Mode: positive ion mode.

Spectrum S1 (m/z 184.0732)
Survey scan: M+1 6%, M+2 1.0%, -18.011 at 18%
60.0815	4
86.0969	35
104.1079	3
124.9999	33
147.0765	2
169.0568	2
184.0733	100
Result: Phosphocholine, C[N+](C)(C)CCOP(=O)([O-])O; C5H15NO4P, [M]+. No standard was run. tR 687 s. CE 35.
Possible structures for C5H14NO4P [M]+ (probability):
- 0.96 Phosphocholine, C[N+](C)(C)CCOP(=O)([O-])O
- 0.04 not listed
Assigned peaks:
- 184.0733 precursor
- 124.9999 C2H6O4P+ loss of C3H9N
- 104.1079 C5H14NO+ choline
- 86.0969 C5H12N+ loss of H3PO4
- 60.0815 C3H10N+ protonated trimethylamine

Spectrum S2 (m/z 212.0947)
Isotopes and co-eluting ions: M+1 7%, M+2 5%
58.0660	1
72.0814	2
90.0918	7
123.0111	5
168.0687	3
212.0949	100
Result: The ion is C7H18NO4S+. Likely class: Organic sulfonic acids and derivatives. tR 649 s. CE 35.
Assigned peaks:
- 212.0949 precursor
- 168.0687 C5H14NO3S+ loss of C2H4O
- 123.0111 C3H7O3S+ loss of C4H11NO
- 90.0918 C4H12NO+ loss of C3H6O3S
- 72.0814 C4H10N+ loss of C3H8O4S
- 58.0660 C3H8N+ loss of C4H10O4S

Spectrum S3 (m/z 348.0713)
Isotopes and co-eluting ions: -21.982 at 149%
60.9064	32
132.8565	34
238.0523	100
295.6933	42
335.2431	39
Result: Not annotated. tR 745 s. CE 35.

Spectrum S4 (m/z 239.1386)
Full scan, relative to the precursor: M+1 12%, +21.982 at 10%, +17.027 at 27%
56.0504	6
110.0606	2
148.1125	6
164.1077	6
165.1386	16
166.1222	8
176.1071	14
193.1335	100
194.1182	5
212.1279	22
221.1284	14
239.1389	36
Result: The ion is C12H19N2O3+. Likely class: Carboxylic acids and derivatives. tR 695 s. CE 35.
Possible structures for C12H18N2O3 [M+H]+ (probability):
- 0.04 O=C(O)C1C2CNCC(C2)C2CCCC(=O)N21
- 0.04 2-amino-6-(2-formyl-5-methylpyrrol-1-yl)hexanoic acid, Cc1ccc(C=O)n1CCCCC(N)C(=O)O (in silico)
- 0.03 O=C(O)C1CC2(CN1)CC1(CCCC1)NC2=O
- 0.89 not listed
Assigned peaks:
- 239.1389 precursor
- 221.1284 C12H17N2O2+ loss of H2O
- 212.1279 C11H18NO3+ loss of HCN
- 194.1182 C11H16NO2+ loss of CH3NO
- 193.1335 C11H17N2O+ loss of CH2O2
- 176.1071 C11H14NO+ loss of CH5NO2
- 166.1222 C10H16NO+ loss of C2H3NO2
- 165.1386 C10H17N2+ loss of C2H2O3
- 164.1077 C10H14NO+ loss of C2H5NO2
- 148.1125 C10H14N+ loss of C2H5NO3
- 56.0504 C3H6N+ loss of C9H13NO3

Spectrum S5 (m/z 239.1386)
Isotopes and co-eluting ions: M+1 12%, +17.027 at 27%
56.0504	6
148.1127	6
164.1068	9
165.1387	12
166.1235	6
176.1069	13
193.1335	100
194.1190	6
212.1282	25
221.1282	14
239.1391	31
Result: The ion is C12H19N2O3+. Likely class: Carboxylic acids and derivatives. tR 670 s. CE 35.
Possible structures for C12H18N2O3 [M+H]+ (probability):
- 0.04 O=C(O)C1C2CNCC(C2)C2CCCC(=O)N21
- 0.04 2-amino-6-(2-formyl-5-methylpyrrol-1-yl)hexanoic acid, Cc1ccc(C=O)n1CCCCC(N)C(=O)O (in silico)
- 0.03 O=C(O)C1CC2(CN1)CC1(CCCC1)NC2=O
- 0.89 not listed
Assigned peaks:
- 239.1391 precursor
- 221.1282 C12H17N2O2+ loss of H2O
- 212.1282 C11H18NO3+ loss of HCN
- 193.1335 C11H17N2O+ loss of CH2O2
- 176.1069 C11H14NO+ loss of CH5NO2
- 166.1235 C10H16NO+ loss of C2H3NO2
- 165.1387 C10H17N2+ loss of C2H2O3
- 164.1068 C10H14NO+ loss of C2H5NO2
- 148.1127 C10H14N+ loss of C2H5NO3
- 56.0504 C3H6N+ loss of C9H13NO3

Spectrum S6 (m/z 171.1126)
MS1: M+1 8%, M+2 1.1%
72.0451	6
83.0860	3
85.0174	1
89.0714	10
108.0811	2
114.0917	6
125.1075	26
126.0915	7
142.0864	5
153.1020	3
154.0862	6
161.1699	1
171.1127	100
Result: The ion is C8H15N2O2+. tR 748 s. CE 35.
Possible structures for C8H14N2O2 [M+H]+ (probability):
- 0.10 1,5-diazecane-2,6-dione, O=C1CCCCNC(=O)CCN1
- 0.90 not listed
Assigned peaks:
- 171.1127 precursor
- 154.0862 C8H12NO2+ loss of NH3
- 153.1020 C8H13N2O+ loss of H2O
- 142.0864 C7H12NO2+ loss of CH3N
- 126.0915 C7H12NO+ loss of CH3NO
- 125.1075 C7H13N2+ loss of CH2O2
- 114.0917 C6H12NO+ loss of C2H3NO
- 108.0811 C7H10N+ loss of CH5NO2
- 89.0714 C3H9N2O+ loss of C5H6O
- 83.0860 C6H11+ loss of C2H4N2O2
- 72.0451 C3H6NO+ loss of C5H9NO

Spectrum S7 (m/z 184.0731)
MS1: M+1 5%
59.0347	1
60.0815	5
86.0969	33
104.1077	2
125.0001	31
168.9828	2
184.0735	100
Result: Phosphocholine, C[N+](C)(C)CCOP(=O)([O-])O; C5H15NO4P, [M]+. No standard was run. tR 735 s. CE 35.
Possible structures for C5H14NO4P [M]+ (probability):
- 0.96 Phosphocholine, C[N+](C)(C)CCOP(=O)([O-])O
- 0.04 not listed
Assigned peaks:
- 184.0735 precursor
- 125.0001 C2H6O4P+ loss of C3H9N
- 104.1077 C5H14NO+ choline
- 86.0969 C5H12N+ loss of H3PO4
- 60.0815 C3H10N+ protonated trimethylamine

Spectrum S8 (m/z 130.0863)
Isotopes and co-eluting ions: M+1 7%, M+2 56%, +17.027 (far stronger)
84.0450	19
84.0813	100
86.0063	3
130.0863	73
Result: Ion C6H12NO2+, likely [M+H]+ of C6H11NO2; structure open. Likely class: Carboxylic acids and derivatives. tR 712 s. CE 35.
Possible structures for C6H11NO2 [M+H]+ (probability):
- 0.10 Pipecolic acid, O=C(O)C1CCCCN1
- 0.04 N-Methyl-L-proline, CN1CCCC1C(=O)O
- 0.86 not listed
Assigned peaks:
- 130.0863 precursor
- 84.0813 C5H10N+ loss of CH2O2
- 84.0450 C4H6NO+ loss of C2H6O

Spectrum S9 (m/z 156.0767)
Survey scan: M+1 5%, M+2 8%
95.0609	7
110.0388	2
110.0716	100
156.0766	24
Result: histidine, NC(Cc1c[nH]cn1)C(=O)O; C6H9N3O2, [M+H]+. No standard was run. Likely class: Carboxylic acids and derivatives. tR 684 s. CE 35.
Possible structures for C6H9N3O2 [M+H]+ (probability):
- 0.90 histidine, NC(Cc1c[nH]cn1)C(=O)O
- 0.10 not listed
Assigned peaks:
- 156.0766 precursor
- 110.0716 C5H8N3+ histidine immonium
- 95.0609 C5H7N2+ loss of CH3NO2

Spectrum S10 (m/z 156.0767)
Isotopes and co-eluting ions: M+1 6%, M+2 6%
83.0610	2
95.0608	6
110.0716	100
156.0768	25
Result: histidine, NC(Cc1c[nH]cn1)C(=O)O; C6H9N3O2, [M+H]+. No standard was run. Likely class: Carboxylic acids and derivatives. tR 659 s. CE 35.
Possible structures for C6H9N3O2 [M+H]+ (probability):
- 0.90 histidine, NC(Cc1c[nH]cn1)C(=O)O
- 0.10 not listed
Assigned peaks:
- 156.0768 precursor
- 110.0716 C5H8N3+ histidine immonium
- 95.0608 C5H7N2+ loss of CH3NO2

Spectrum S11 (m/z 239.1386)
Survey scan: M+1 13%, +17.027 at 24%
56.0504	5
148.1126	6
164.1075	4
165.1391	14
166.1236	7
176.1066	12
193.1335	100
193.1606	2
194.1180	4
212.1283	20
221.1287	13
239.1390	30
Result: The ion is C12H19N2O3+. Likely class: Carboxylic acids and derivatives. tR 722 s. CE 35.
Possible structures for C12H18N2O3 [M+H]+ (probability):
- 0.04 O=C(O)C1C2CNCC(C2)C2CCCC(=O)N21
- 0.04 2-amino-6-(2-formyl-5-methylpyrrol-1-yl)hexanoic acid, Cc1ccc(C=O)n1CCCCC(N)C(=O)O (in silico)
- 0.03 O=C(O)C1CC2(CN1)CC1(CCCC1)NC2=O
- 0.89 not listed
Assigned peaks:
- 239.1390 precursor
- 221.1287 C12H17N2O2+ loss of H2O
- 212.1283 C11H18NO3+ loss of HCN
- 193.1335 C11H17N2O+ loss of CH2O2
- 176.1066 C11H14NO+ loss of CH5NO2
- 166.1236 C10H16NO+ loss of C2H3NO2
- 165.1391 C10H17N2+ loss of C2H2O3
- 164.1075 C10H14NO+ loss of C2H5NO2
- 148.1126 C10H14N+ loss of C2H5NO3
- 56.0504 C3H6N+ loss of C9H13NO3

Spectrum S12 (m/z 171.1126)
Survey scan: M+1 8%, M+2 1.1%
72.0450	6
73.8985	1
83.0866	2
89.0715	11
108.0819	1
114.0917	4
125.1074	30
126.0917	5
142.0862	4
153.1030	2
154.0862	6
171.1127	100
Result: The ion is C8H15N2O2+. tR 687 s. CE 35.
Possible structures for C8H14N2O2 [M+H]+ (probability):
- 0.10 1,5-diazecane-2,6-dione, O=C1CCCCNC(=O)CCN1
- 0.90 not listed
Assigned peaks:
- 171.1127 precursor
- 154.0862 C8H12NO2+ loss of NH3
- 153.1030 C8H13N2O+ loss of H2O
- 142.0862 C7H12NO2+ loss of CH3N
- 126.0917 C7H12NO+ loss of CH3NO
- 125.1074 C7H13N2+ loss of CH2O2
- 114.0917 C6H12NO+ loss of C2H3NO
- 89.0715 C3H9N2O+ loss of C5H6O
- 72.0450 C3H6NO+ loss of C5H9NO

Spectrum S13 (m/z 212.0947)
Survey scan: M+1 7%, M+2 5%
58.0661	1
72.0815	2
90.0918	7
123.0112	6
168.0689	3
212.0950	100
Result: The ion is C7H18NO4S+. Likely class: Organic sulfonic acids and derivatives. tR 625 s. CE 35.
Assigned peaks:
- 212.0950 precursor
- 168.0689 C5H14NO3S+ loss of C2H4O
- 123.0112 C3H7O3S+ loss of C4H11NO
- 90.0918 C4H12NO+ loss of C3H6O3S
- 72.0815 C4H10N+ loss of C3H8O4S
- 58.0661 C3H8N+ loss of C4H10O4S

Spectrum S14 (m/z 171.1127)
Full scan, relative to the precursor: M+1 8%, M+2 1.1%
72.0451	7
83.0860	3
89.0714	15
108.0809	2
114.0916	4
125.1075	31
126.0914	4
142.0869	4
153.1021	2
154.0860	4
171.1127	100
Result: The ion is C8H15N2O2+. tR 772 s. CE 35.
Possible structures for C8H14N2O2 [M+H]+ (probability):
- 0.10 1,5-diazecane-2,6-dione, O=C1CCCCNC(=O)CCN1
- 0.90 not listed
Assigned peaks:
- 171.1127 precursor
- 154.0860 C8H12NO2+ loss of NH3
- 153.1021 C8H13N2O+ loss of H2O
- 142.0869 C7H12NO2+ loss of CH3N
- 126.0914 C7H12NO+ loss of CH3NO
- 125.1075 C7H13N2+ loss of CH2O2
- 114.0916 C6H12NO+ loss of C2H3NO
- 108.0809 C7H10N+ loss of CH5NO2
- 89.0714 C3H9N2O+ loss of C5H6O
- 83.0860 C6H11+ loss of C2H4N2O2
- 72.0451 C3H6NO+ loss of C5H9NO

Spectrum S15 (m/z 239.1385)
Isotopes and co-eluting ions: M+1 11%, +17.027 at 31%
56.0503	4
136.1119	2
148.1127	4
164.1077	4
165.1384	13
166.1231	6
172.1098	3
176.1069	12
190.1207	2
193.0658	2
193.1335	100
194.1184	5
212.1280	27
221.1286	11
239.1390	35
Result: The ion is C12H19N2O3+. Likely class: Carboxylic acids and derivatives. tR 758 s. CE 35.
Possible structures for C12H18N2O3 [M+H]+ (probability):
- 0.04 O=C(O)C1C2CNCC(C2)C2CCCC(=O)N21
- 0.04 2-amino-6-(2-formyl-5-methylpyrrol-1-yl)hexanoic acid, Cc1ccc(C=O)n1CCCCC(N)C(=O)O (in silico)
- 0.03 O=C(O)C1CC2(CN1)CC1(CCCC1)NC2=O
- 0.89 not listed
Assigned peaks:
- 239.1390 precursor
- 221.1286 C12H17N2O2+ loss of H2O
- 212.1280 C11H18NO3+ loss of HCN
- 194.1184 C11H16NO2+ loss of CH3NO
- 193.1335 C11H17N2O+ loss of CH2O2
- 176.1069 C11H14NO+ loss of CH5NO2
- 166.1231 C10H16NO+ loss of C2H3NO2
- 165.1384 C10H17N2+ loss of C2H2O3
- 164.1077 C10H14NO+ loss of C2H5NO2
- 148.1127 C10H14N+ loss of C2H5NO3
- 56.0503 C3H6N+ loss of C9H13NO3

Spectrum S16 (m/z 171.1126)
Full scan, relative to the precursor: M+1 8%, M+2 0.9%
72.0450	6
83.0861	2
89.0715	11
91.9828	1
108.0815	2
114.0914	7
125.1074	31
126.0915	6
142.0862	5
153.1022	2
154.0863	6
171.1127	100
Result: The ion is C8H15N2O2+. tR 639 s. CE 35.
Possible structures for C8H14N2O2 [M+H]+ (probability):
- 0.10 1,5-diazecane-2,6-dione, O=C1CCCCNC(=O)CCN1
- 0.90 not listed
Assigned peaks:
- 171.1127 precursor
- 154.0863 C8H12NO2+ loss of NH3
- 153.1022 C8H13N2O+ loss of H2O
- 142.0862 C7H12NO2+ loss of CH3N
- 126.0915 C7H12NO+ loss of CH3NO
- 125.1074 C7H13N2+ loss of CH2O2
- 114.0914 C6H12NO+ loss of C2H3NO
- 108.0815 C7H10N+ loss of CH5NO2
- 89.0715 C3H9N2O+ loss of C5H6O
- 83.0861 C6H11+ loss of C2H4N2O2
- 72.0450 C3H6NO+ loss of C5H9NO

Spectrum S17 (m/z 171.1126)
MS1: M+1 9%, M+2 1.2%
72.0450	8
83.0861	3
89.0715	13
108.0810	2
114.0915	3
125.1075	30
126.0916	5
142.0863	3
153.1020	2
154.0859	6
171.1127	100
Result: The ion is C8H15N2O2+. tR 663 s. CE 35.
Possible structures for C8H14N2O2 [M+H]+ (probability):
- 0.10 1,5-diazecane-2,6-dione, O=C1CCCCNC(=O)CCN1
- 0.90 not listed
Assigned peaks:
- 171.1127 precursor
- 154.0859 C8H12NO2+ loss of NH3
- 153.1020 C8H13N2O+ loss of H2O
- 142.0863 C7H12NO2+ loss of CH3N
- 126.0916 C7H12NO+ loss of CH3NO
- 125.1075 C7H13N2+ loss of CH2O2
- 114.0915 C6H12NO+ loss of C2H3NO
- 108.0810 C7H10N+ loss of CH5NO2
- 89.0715 C3H9N2O+ loss of C5H6O
- 83.0861 C6H11+ loss of C2H4N2O2
- 72.0450 C3H6NO+ loss of C5H9NO

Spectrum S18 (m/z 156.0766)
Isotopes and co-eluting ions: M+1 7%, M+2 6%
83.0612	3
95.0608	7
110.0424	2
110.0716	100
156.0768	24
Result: histidine, NC(Cc1c[nH]cn1)C(=O)O; C6H9N3O2, [M+H]+. No standard was run. Likely class: Carboxylic acids and derivatives. tR 636 s. CE 35.
Possible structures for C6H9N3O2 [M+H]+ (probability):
- 0.90 histidine, NC(Cc1c[nH]cn1)C(=O)O
- 0.10 not listed
Assigned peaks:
- 156.0768 precursor
- 110.0716 C5H8N3+ histidine immonium
- 95.0608 C5H7N2+ loss of CH3NO2

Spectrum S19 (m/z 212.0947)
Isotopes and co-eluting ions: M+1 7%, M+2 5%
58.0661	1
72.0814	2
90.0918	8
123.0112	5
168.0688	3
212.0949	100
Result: The ion is C7H18NO4S+. Likely class: Organic sulfonic acids and derivatives. tR 680 s. CE 35.
Assigned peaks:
- 212.0949 precursor
- 168.0688 C5H14NO3S+ loss of C2H4O
- 123.0112 C3H7O3S+ loss of C4H11NO
- 90.0918 C4H12NO+ loss of C3H6O3S
- 72.0814 C4H10N+ loss of C3H8O4S
- 58.0661 C3H8N+ loss of C4H10O4S

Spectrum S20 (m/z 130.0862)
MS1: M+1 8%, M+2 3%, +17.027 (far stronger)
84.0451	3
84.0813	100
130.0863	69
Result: The ion is C6H12NO2+. tR 735 s. CE 35.
Assigned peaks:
- 130.0863 precursor
- 84.0813 C5H10N+ loss of CH2O2

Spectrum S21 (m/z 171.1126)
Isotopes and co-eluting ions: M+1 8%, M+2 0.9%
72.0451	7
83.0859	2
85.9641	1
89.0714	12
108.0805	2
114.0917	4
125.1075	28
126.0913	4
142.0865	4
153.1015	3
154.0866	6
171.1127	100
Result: The ion is C8H15N2O2+. tR 712 s. CE 35.
Possible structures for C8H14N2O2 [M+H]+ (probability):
- 0.10 1,5-diazecane-2,6-dione, O=C1CCCCNC(=O)CCN1
- 0.90 not listed
Assigned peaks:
- 171.1127 precursor
- 154.0866 C8H12NO2+ loss of NH3
- 153.1015 C8H13N2O+ loss of H2O
- 142.0865 C7H12NO2+ loss of CH3N
- 126.0913 C7H12NO+ loss of CH3NO
- 125.1075 C7H13N2+ loss of CH2O2
- 114.0917 C6H12NO+ loss of C2H3NO
- 108.0805 C7H10N+ loss of CH5NO2
- 89.0714 C3H9N2O+ loss of C5H6O
- 83.0859 C6H11+ loss of C2H4N2O2
- 72.0451 C3H6NO+ loss of C5H9NO

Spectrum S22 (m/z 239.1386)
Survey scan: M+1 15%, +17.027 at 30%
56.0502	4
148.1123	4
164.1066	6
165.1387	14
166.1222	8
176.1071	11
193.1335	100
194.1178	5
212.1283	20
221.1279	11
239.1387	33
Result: The ion is C12H19N2O3+. Likely class: Carboxylic acids and derivatives. tR 622 s. CE 35.
Possible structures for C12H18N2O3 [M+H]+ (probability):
- 0.04 O=C(O)C1C2CNCC(C2)C2CCCC(=O)N21
- 0.04 2-amino-6-(2-formyl-5-methylpyrrol-1-yl)hexanoic acid, Cc1ccc(C=O)n1CCCCC(N)C(=O)O (in silico)
- 0.03 O=C(O)C1CC2(CN1)CC1(CCCC1)NC2=O
- 0.89 not listed
Assigned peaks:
- 239.1387 precursor
- 221.1279 C12H17N2O2+ loss of H2O
- 212.1283 C11H18NO3+ loss of HCN
- 194.1178 C11H16NO2+ loss of CH3NO
- 193.1335 C11H17N2O+ loss of CH2O2
- 176.1071 C11H14NO+ loss of CH5NO2
- 166.1222 C10H16NO+ loss of C2H3NO2
- 165.1387 C10H17N2+ loss of C2H2O3
- 164.1066 C10H14NO+ loss of C2H5NO2
- 148.1123 C10H14N+ loss of C2H5NO3

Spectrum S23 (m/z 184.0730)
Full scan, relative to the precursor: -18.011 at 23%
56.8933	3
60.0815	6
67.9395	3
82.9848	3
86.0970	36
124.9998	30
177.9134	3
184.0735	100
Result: Phosphocholine, C[N+](C)(C)CCOP(=O)([O-])O; C5H15NO4P, [M]+. No standard was run. tR 758 s. CE 35.
Possible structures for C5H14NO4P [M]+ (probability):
- 0.94 Phosphocholine, C[N+](C)(C)CCOP(=O)([O-])O
- 0.06 not listed
Assigned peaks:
- 184.0735 precursor
- 124.9998 C2H6O4P+ loss of C3H9N
- 86.0970 C5H12N+ loss of H3PO4
- 60.0815 C3H10N+ protonated trimethylamine

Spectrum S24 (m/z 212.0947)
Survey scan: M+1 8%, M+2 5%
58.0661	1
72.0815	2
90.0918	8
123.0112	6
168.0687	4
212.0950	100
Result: The ion is C7H18NO4S+. Likely class: Organic sulfonic acids and derivatives. tR 765 s. CE 35.
Assigned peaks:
- 212.0950 precursor
- 168.0687 C5H14NO3S+ loss of C2H4O
- 123.0112 C3H7O3S+ loss of C4H11NO
- 90.0918 C4H12NO+ loss of C3H6O3S
- 72.0815 C4H10N+ loss of C3H8O4S
- 58.0661 C3H8N+ loss of C4H10O4S

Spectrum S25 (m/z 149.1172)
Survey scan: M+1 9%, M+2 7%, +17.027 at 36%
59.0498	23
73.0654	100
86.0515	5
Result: The ion is C7H17O3+. Likely class: Organooxygen compounds. tR 698 s. CE 40.
Assigned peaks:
- 73.0654 C4H9O+ loss of C3H8O2
- 59.0498 C3H7O+ loss of C4H10O2

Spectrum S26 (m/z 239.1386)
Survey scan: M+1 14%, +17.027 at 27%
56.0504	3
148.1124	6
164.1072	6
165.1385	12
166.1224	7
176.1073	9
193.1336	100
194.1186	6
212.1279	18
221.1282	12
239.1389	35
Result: The ion is C12H19N2O3+. Likely class: Carboxylic acids and derivatives. tR 646 s. CE 35.
Possible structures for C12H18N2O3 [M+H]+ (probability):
- 0.04 O=C(O)C1C2CNCC(C2)C2CCCC(=O)N21
- 0.04 2-amino-6-(2-formyl-5-methylpyrrol-1-yl)hexanoic acid, Cc1ccc(C=O)n1CCCCC(N)C(=O)O (in silico)
- 0.03 O=C(O)C1CC2(CN1)CC1(CCCC1)NC2=O
- 0.89 not listed
Assigned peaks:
- 239.1389 precursor
- 221.1282 C12H17N2O2+ loss of H2O
- 212.1279 C11H18NO3+ loss of HCN
- 194.1186 C11H16NO2+ loss of CH3NO
- 193.1336 C11H17N2O+ loss of CH2O2
- 176.1073 C11H14NO+ loss of CH5NO2
- 166.1224 C10H16NO+ loss of C2H3NO2
- 165.1385 C10H17N2+ loss of C2H2O3
- 164.1072 C10H14NO+ loss of C2H5NO2
- 148.1124 C10H14N+ loss of C2H5NO3

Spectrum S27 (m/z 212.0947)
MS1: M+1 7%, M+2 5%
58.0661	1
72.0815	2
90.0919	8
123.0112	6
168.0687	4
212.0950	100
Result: The ion is C7H18NO4S+. Likely class: Organic sulfonic acids and derivatives. tR 741 s. CE 35.
Assigned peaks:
- 212.0950 precursor
- 168.0687 C5H14NO3S+ loss of C2H4O
- 123.0112 C3H7O3S+ loss of C4H11NO
- 90.0919 C4H12NO+ loss of C3H6O3S
- 72.0815 C4H10N+ loss of C3H8O4S
- 58.0661 C3H8N+ loss of C4H10O4S

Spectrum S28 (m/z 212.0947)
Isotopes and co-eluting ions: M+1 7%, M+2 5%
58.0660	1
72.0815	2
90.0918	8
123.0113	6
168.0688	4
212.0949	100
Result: The ion is C7H18NO4S+. Likely class: Organic sulfonic acids and derivatives. tR 705 s. CE 35.
Assigned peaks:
- 212.0949 precursor
- 168.0688 C5H14NO3S+ loss of C2H4O
- 123.0113 C3H7O3S+ loss of C4H11NO
- 90.0918 C4H12NO+ loss of C3H6O3S
- 72.0815 C4H10N+ loss of C3H8O4S
- 58.0660 C3H8N+ loss of C4H10O4S

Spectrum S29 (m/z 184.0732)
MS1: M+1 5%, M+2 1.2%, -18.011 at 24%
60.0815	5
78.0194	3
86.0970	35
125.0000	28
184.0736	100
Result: Phosphocholine, C[N+](C)(C)CCOP(=O)([O-])O; C5H15NO4P, [M]+. No standard was run. tR 712 s. CE 35.
Possible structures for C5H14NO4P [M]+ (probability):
- 0.96 Phosphocholine, C[N+](C)(C)CCOP(=O)([O-])O
- 0.04 not listed
Assigned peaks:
- 184.0736 precursor
- 125.0000 C2H6O4P+ loss of C3H9N
- 86.0970 C5H12N+ loss of H3PO4
- 60.0815 C3H10N+ protonated trimethylamine

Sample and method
Species: Mus musculus
Mass spectrometer: Thermo Q Exactive Orbitrap
Genotype: wild type dam
Treatment: 13C-glucose infusion of dam for 3 hours
Health: normal pregnancy (euglycemic)
Material: fetal brain
Time: embryonic day 18
Sample: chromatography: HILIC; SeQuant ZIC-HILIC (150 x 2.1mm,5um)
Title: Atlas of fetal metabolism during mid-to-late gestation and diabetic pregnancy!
